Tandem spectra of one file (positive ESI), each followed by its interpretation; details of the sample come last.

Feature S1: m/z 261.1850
215.1797 1.000 [C16H23+]
261.1852 0.374 [C17H25O2+ precursor]
119.0858 0.071 [C9H11+]
145.1013 0.071 [C11H13+]
159.1172 0.066 [C12H15+]
173.1330 0.066 [C13H17+]
107.0861 0.052 [C8H11+]
The ion is C17H25O2+. CE 27.5.

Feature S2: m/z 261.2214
261.2214 1.000 [C18H29O+ precursor]
93.0704 0.525 [C7H9+]
79.0549 0.375 [C6H7+]
81.0706 0.352 [C6H9+]
107.0860 0.342 [C8H11+]
121.1015 0.329 [C9H13+]
67.0551 0.292 [C5H7+]
243.2108 0.265 [C18H27+]
135.1169 0.256 [C10H15+]
95.0861 0.252 [C7H11+]
149.1326 0.218 [C11H17+]
91.0548 0.189 [C7H7+]
163.1483 0.167 [C12H19+]
105.0704 0.129 [C8H9+]
109.1016 0.114 [C8H13+]
131.0857 0.114 [C10H11+]
145.1013 0.106 [C11H13+]
119.0859 0.105 [C9H11+]
161.1327 0.096 [C12H17+]
133.1013 0.095 [C10H13+]
69.0707 0.094 [C5H9+]
147.1169 0.093 [C11H15+]
159.1170 0.089 [C12H15+]
55.0551 0.082 [C4H7+]
173.1326 0.079 [C13H17+]
83.0862 0.055 [C6H11+]
117.0702 0.051 [C9H9+]
187.1484 0.046 [C14H19+]
The ion is C18H29O+. CE 27.5.

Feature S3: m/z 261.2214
261.2215 1.000 [C18H29O+ precursor]
93.0705 0.519 [C7H9+]
79.0550 0.394 [C6H7+]
81.0706 0.349 [C6H9+]
107.0860 0.349 [C8H11+]
121.1015 0.308 [C9H13+]
67.0551 0.296 [C5H7+]
135.1170 0.276 [C10H15+]
243.2109 0.245 [C18H27+]
95.0861 0.239 [C7H11+]
149.1327 0.211 [C11H17+]
91.0549 0.185 [C7H7+]
163.1483 0.162 [C12H19+]
105.0704 0.127 [C8H9+]
109.1016 0.118 [C8H13+]
119.0858 0.116 [C9H11+]
133.1014 0.110 [C10H13+]
131.0857 0.108 [C10H11+]
145.1013 0.104 [C11H13+]
69.0707 0.098 [C5H9+]
161.1328 0.096 [C12H17+]
173.1326 0.094 [C13H17+]
147.1170 0.091 [C11H15+]
55.0551 0.090 [C4H7+]
159.1169 0.085 [C12H15+]
117.0703 0.063 [C9H9+]
83.0863 0.056 [C6H11+]
187.1485 0.054 [C14H19+]
The ion is C18H29O+. CE 27.5.

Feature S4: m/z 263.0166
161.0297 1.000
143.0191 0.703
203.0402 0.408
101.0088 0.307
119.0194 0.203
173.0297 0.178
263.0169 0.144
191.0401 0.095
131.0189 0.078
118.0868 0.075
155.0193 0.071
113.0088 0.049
Unknown. CE 27.5.

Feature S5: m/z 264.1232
163.0391 1.000 [C9H7O3+]
70.0659 0.564 [C4H8N+]
145.0285 0.250 [C9H5O2+]
177.0548 0.233 [C10H9O3+]
135.0442 0.149 [C8H7O2+]
117.0339 0.117 [C8H5O+]
194.0813 0.059 [C10H12NO3+]
89.0392 0.055 [C7H5+]
The ion is C14H18NO4+. Class: Cinnamic acids and derivatives. CE 27.5.

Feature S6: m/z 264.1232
177.0547 1.000 [C10H9O3+]
145.0285 0.498 [C9H5O2+]
117.0338 0.191 [C8H5O+]
149.0598 0.069 [C9H9O2+]
70.0660 0.051 [C4H8N+]
89.0392 0.044 [C7H5+]
The ion is C14H18NO4+. CE 27.5.

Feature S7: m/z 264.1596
177.0548 1.000 [C10H9O3+]
264.1597 0.811 [C15H22NO3+ precursor]
145.0286 0.579 [C9H5O2+]
117.0339 0.178 [C8H5O+]
149.0599 0.066 [C9H9O2+]
89.0392 0.044 [C7H5+]
The ion is C15H22NO3+. CE 27.5.

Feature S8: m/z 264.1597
177.0548 1.000 [C10H9O3+]
264.1597 0.852 [C15H22NO3+ precursor]
145.0286 0.623 [C9H5O2+]
117.0339 0.206 [C8H5O+]
149.0600 0.061 [C9H9O2+]
89.0392 0.045 [C7H5+]
The ion is C15H22NO3+. Class: Cinnamic acids and derivatives. CE 27.5.

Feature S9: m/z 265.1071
205.0859 1.000 [C12H13O3+]
173.0599 0.901 [C11H9O2+]
145.0649 0.641 [C10H9O+]
217.0858 0.446 [C13H13O3+]
190.0625 0.427 [C11H10O3+•]
167.0704 0.420 [C9H11O3+]
117.0701 0.382 [C9H9+]
247.0967 0.292 [C14H15O4+]
115.0546 0.241 [C9H7+]
107.0496 0.193 [C7H7O+]
187.0753 0.193 [C12H11O2+]
265.1086 0.187 [C14H17O5+ precursor]
203.0699 0.177 [C12H11O3+]
159.0805 0.156 [C11H11O+]
122.0715 0.153
219.1016 0.138 [C13H15O3+]
156.0570 0.136 [C11H8O+•]
81.0341 0.129 [C5H5O+]
144.0571 0.128 [C10H8O+•]
155.0605 0.127
129.0696 0.104 [C10H9+]
131.0855 0.099 [C10H11+]
235.0970 0.098 [C13H15O4+]
218.0943 0.097
79.0549 0.086 [C6H7+]
177.0547 0.086 [C10H9O3+]
91.0547 0.084 [C7H7+]
175.0751 0.078 [C11H11O2+]
The ion is C14H17O5+. CE 27.5.

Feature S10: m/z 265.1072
173.0600 1.000 [C11H9O2+]
205.0861 0.859 [C12H13O3+]
145.0650 0.783 [C10H9O+]
217.0862 0.559 [C13H13O3+]
117.0703 0.403 [C9H9+]
190.0627 0.381 [C11H10O3+•]
115.0547 0.205 [C9H7+]
156.0572 0.176 [C11H8O+•]
203.0704 0.160 [C12H11O3+]
122.0717 0.159
155.0605 0.149
235.0968 0.073 [C13H15O4+]
103.0546 0.072 [C8H7+]
81.0707 0.068 [C6H9+]
177.0550 0.062 [C10H9O3+]
187.0759 0.054 [C12H11O2+]
91.0550 0.050 [C7H7+]
202.0625 0.050
147.0804 0.045 [C10H11O+]
95.0861 0.043 [C7H11+]
191.0704 0.043 [C11H11O3+]
129.0701 0.041 [C10H9+]
247.0968 0.040 [C14H15O4+]
The ion is C14H17O5+. CE 27.5.

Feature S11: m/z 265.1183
191.1180 1.000 [C11H15N2O+]
265.1184 0.594 [C13H17N2O4+ precursor]
122.0716 0.296
162.0915 0.154 [C10H12NO+]
144.0479 0.079
137.0598 0.068 [C8H9O2+]
Likely formula C13H16N2O4 ([M+H]+, ion C13H17N2O4+). CE 27.5.

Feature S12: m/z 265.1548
177.0547 1.000 [C10H9O3+ feruloyl acylium]
145.0285 0.517 [C9H5O2+]
265.1548 0.254 [C14H21N2O3+ precursor]
72.0816 0.211 [C4H10N+ from *CCCCN]
117.0338 0.155 [C8H5O+]
248.1283 0.080 [C14H18NO3+]
89.1079 0.058 [C4H13N2+ from *NCCCCN]
149.0598 0.058 [C9H9O2+ from *C=Cc1ccc(O)c(OC)c1]
[M+H]+, C14H20N2O3, COc1cc(C=CC(=O)NCCCCN)ccc1O, Feruloylputrescine [level 2]. (Phenylpropanoids and polyketides > Cinnamic acids and derivatives). CE 27.5.

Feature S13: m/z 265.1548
177.0547 1.000 [C10H9O3+ feruloyl acylium]
145.0285 0.616 [C9H5O2+]
117.0339 0.214 [C8H5O+]
72.0816 0.177 [C4H10N+ from *CCCCN]
265.1544 0.165 [C14H21N2O3+ precursor]
89.1079 0.113 [C4H13N2+ from *NCCCCN]
149.0598 0.082 [C9H9O2+ from *C=Cc1ccc(O)c(OC)c1]
120.0812 0.071
248.1278 0.046 [C14H18NO3+]
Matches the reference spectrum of Feruloylputrescine. Formula C14H20N2O3, ion [M+H]+, structure COc1cc(C=CC(=O)NCCCCN)ccc1O. Isomers are not excluded. (Phenylpropanoids and polyketides / Cinnamic acids and derivatives). CE 27.5.

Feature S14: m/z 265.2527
265.2526 1.000 [C18H33O+ precursor]
69.0707 0.556 [C5H9+]
95.0861 0.450 [C7H11+]
81.0706 0.435 [C6H9+]
121.1014 0.395 [C9H13+]
83.0862 0.381 [C6H11+]
67.0551 0.368 [C5H7+]
55.0551 0.365 [C4H7+]
247.2422 0.356 [C18H31+]
135.1169 0.338 [C10H15+]
97.1017 0.291 [C7H13+]
93.0704 0.257 [C7H9+]
109.1015 0.224 [C8H13+]
79.0549 0.197 [C6H7+]
107.0860 0.176 [C8H11+]
57.0708 0.147 [C4H9+]
149.1326 0.135 [C11H17+]
97.0653 0.123 [C6H9O+]
111.1172 0.093 [C8H15+]
111.0808 0.088 [C7H11O+]
123.1170 0.088 [C9H15+]
71.0863 0.085 [C5H11+]
122.0715 0.071
163.1481 0.052 [C12H19+]
151.1481 0.048 [C11H19+]
165.1638 0.048 [C12H21+]
137.1324 0.043 [C10H17+]
85.1017 0.038 [C6H13+]
Likely formula C18H34O2 ([M+H-H2O]+, ion C18H33O+). Class: Fatty Acyls. CE 27.5.

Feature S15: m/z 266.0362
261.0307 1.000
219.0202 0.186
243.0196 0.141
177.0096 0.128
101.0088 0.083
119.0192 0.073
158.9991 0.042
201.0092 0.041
Unknown. CE 27.5.

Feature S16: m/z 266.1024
177.0547 1.000 [C10H9O3+]
163.0391 0.918 [C9H7O3+]
145.0285 0.650 [C9H5O2+]
117.0338 0.275 [C8H5O+]
135.0442 0.168 [C8H7O2+]
104.0711 0.105 [C4H10NO2+]
89.0392 0.082 [C7H5+]
72.0816 0.081 [C4H10N+]
149.0598 0.068 [C9H9O2+]
178.0585 0.053
Likely formula C13H15NO5 ([M+H]+, ion C13H16NO5+). CE 27.5.

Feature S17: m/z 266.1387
177.0548 1.000 [C10H9O3+]
145.0285 0.621 [C9H5O2+]
163.0391 0.465 [C9H7O3+]
117.0339 0.254 [C8H5O+]
135.0443 0.085 [C8H7O2+]
89.0392 0.063 [C7H5+]
149.0598 0.062 [C9H9O2+]
72.0816 0.061 [C4H10N+]
104.0711 0.055 [C4H10NO2+]
The ion is C14H20NO4+. Class: Cinnamic acids and derivatives. CE 27.5.

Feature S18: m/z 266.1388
177.0548 1.000 [C10H9O3+]
145.0285 0.564 [C9H5O2+]
117.0339 0.193 [C8H5O+]
72.0816 0.077 [C4H10N+]
149.0599 0.072 [C9H9O2+]
89.0392 0.049 [C7H5+]
The ion is C14H20NO4+. Class: Cinnamic acids and derivatives. CE 27.5.

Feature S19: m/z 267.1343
74.0609 1.000 [C3H8NO+]
120.0812 0.578 [C8H10N+ phenylalanine immonium]
166.0866 0.434 [C9H12NO2+ from *NC(Cc1ccccc1)C(=O)O]
267.1345 0.204 [C13H19N2O4+ precursor]
56.0504 0.176 [C3H6N+]
221.1284 0.088 [C12H17N2O2+]
249.1234 0.064 [C13H17N2O3+]
72.0816 0.060 [C4H10N+]
84.0452 0.055 [C4H6NO+]
107.0498 0.049
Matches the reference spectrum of H-Thr-Phe-OH. Formula C13H18N2O4, ion [M+H]+, structure c1ccccc1CC(NC(=O)C(N)C(C)O)C(=O)O. CE 27.5.

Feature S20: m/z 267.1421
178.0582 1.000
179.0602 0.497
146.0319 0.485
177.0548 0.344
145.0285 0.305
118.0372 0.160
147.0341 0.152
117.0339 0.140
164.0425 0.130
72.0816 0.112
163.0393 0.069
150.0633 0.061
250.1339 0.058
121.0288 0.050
No confident match or formula. CE 27.5.

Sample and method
Organism listed for the study: Bassia scoparia
Acquired on: Q Exactive
Project: Reference metabolome of Bassia scoparia, several tissues, redundant spectra removed
